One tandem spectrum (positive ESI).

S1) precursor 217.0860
> [55.019, 100] [C3H3O+]
> [98.060, 7]
> [121.029, 12] [C7H5O2+ (C6H8O lost)]
> [157.065, 95] [C11H9O+ (C2H4O2 lost)]
> [158.073, 7]
> [174.068, 6]
> [175.075, 41] [C11H11O2+ (C2H2O lost)]
> [185.059, 31] [C12H9O2+ (CH4O lost)]
> [189.090, 13]
> [217.086, 51] [C13H13O3+ (precursor)]
-> Composition C13H13O3+; not identified further. Confidence 1.00. Observed at 320 s.

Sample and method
Source given for the study: environmental samples
MS platform: Q Exactive HF
Study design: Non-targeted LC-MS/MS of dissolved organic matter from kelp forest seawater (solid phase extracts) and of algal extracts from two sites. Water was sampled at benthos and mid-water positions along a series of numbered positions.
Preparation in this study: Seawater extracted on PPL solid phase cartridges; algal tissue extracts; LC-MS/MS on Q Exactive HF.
Material: algal tissue extract
Setting: kelp forest site 1
Dataset: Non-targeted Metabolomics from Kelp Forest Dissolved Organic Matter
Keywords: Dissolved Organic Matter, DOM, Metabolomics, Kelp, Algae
